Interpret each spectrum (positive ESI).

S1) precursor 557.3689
strong (>30%): 134.096 [C9H12N+] 540.342 [C31H46N3O5+ (loss of NH3)] 541.345
medium (5-30%): 135.099 233.163 234.186 [C15H24NO+] 279.169 [C15H23N2O3+] 302.168 512.346 [C30H46N3O4+ (loss of CH3NO)] 542.345
-> Ion C31H49N4O5+, likely [M+NH4]+ of C31H45N3O5; structure open. Elutes at 5.8 min.

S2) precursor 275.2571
strong (>30%): 257.245 [C16H33O2+ (loss of H2O)] 275.257 [C16H35O3+ precursor]
medium (5-30%): 258.250
weak (<5%): 107.082 149.131 171.143 177.159 201.180 205.186 239.232
-> Composition C16H35O3+; not identified further. Another ion of the same compound would help confirm this. Elutes at 8.2 min.

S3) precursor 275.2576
strong (>30%): 257.247 [C16H33O2+ (loss of H2O)] 275.257 [C16H35O3+ precursor]
medium (5-30%): 85.035 93.059 103.074 139.109 163.150 215.148 258.251 259.253
-> Composition C16H35O3+; not identified further. Another ion of the same compound would help confirm this. Elutes at 8.2 min.

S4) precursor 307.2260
strong (>30%): 307.226 [C19H31O3+ precursor]
medium (5-30%): 125.060 [C7H9O2+] 153.053 [C8H9O3+] 167.069 [C9H11O3+] 168.078 [C9H12O3+•] 181.085 [C10H13O3+] 251.163 [C15H23O3+ (loss of C4H8)]
weak (<5%): 135.041 154.061 [C8H10O3+•] 219.208
-> Composition C19H31O3+; not identified further. Elutes at 7.0 min.

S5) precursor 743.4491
strong (>30%): 383.219
medium (5-30%): 323.197 [C20H28NaO2+] 324.200 341.208 [C20H30NaO3+] 384.221
weak (<5%): 382.269 385.225
-> Composition C44H64NaO8+; not identified further. Elutes at 6.7 min.

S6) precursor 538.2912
strong (>30%): 320.193 [C15H27N3NaO3+] 474.292 [C24H41N3NaO5+ (loss of CH4OS)] 538.289 [C25H45N3NaO6S+ precursor]
medium (5-30%): 192.133 [C7H18N3O3+] 275.174 [C16H23N2O2+] 276.175 303.168 [C15H24N2NaO3+] 362.238 404.218 475.299 [C24H42N3NaO5+•]
-> [M+Na]+ of C25H45N3O6S: Carmaphycin A, CCCCCC(=O)NC(C(=O)NC(CC[S+](C)[O-])C(=O)NC(CC(C)C)C(=O)C1(C)CO1)C(C)C, or an isomer much like it. Likely class: Carboxylic acids and derivatives. Elutes at 3.2 min.
Possible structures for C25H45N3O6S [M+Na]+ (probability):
  Carmaphycin A, CCCCCC(=O)NC(C(=O)NC(CC[S+](C)[O-])C(=O)NC(CC(C)C)C(=O)C1(C)CO1)C(C)C: 0.95
  none of these: 0.05

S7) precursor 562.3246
strong (>30%): 302.171 562.323 [C31H45N3NaO5+ precursor]
medium (5-30%): 134.096 [C9H12N+] 156.076 [C6H10N3O2+] 202.083 [C10H13NNaO2+] 234.185 [C15H24NO+] 303.177 445.242 463.251 464.267
-> Ion C31H45N3NaO5+, likely [M+Na]+ of C31H45N3O5; structure open. Another ion of the same compound would help confirm this. Elutes at 5.7 min.

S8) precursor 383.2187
strong (>30%): 323.197 [C20H28NaO2+ (loss of C2H4O2)] 341.205 383.219 [C22H32NaO4+ precursor]
medium (5-30%): 323.148 324.202 342.211
weak (<5%): 147.118 323.319 325.206 343.209
-> Composition C22H32NaO4+; not identified further. Another ion of the same compound would help confirm this. Elutes at 6.6 min.

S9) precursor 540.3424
strong (>30%): 134.096 [C9H12N+] 512.346 [C30H46N3O4+ (loss of CO)] 540.340 [C31H46N3O5+ precursor]
medium (5-30%): 180.098 206.125 234.185 [C15H24NO+] 261.164 [C20H21+] 279.169 [C15H23N2O3+] 423.251 [C27H35O4+] 513.348
-> Composition C31H46N3O5+; not identified further. Another ion of the same compound would help confirm this. Elutes at 5.7 min.

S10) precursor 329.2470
strong (>30%): 329.246 [C22H33O2+ precursor]
medium (5-30%): 105.070 [C8H9+] 119.087 131.085 [C10H11+] 145.101 [C11H13+] 157.100 215.178 [C16H23+] 239.236 311.236 [C22H31O+ (loss of H2O)] 313.273
-> Composition C22H33O2+; not identified further. Elutes at 7.6 min.

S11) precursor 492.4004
strong (>30%): 270.241 [C16H32NO2+] 492.399 [C28H55NNaO4+ precursor]
medium (5-30%): 109.091 161.054 169.084 [C9H13O3+] 191.092 271.244 272.247
weak (<5%): 227.216
-> Ion C28H55NNaO4+, likely [M+Na]+ of C28H55NO4; structure open. Likely class: Fatty Acyls. Another ion of the same compound would help confirm this. Elutes at 9.7 min.

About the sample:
Species: Alcyonacea (coral)
Mass spectrometer: maXis 4G
Preparation in this study: Extracts analysed on a maXis 4G Q-TOF mass spectrometer.
Sample metadata: method: maXis 4G, LC-MS/MS; material: coral extract
Study: SIO coral
Tags: coral
Repository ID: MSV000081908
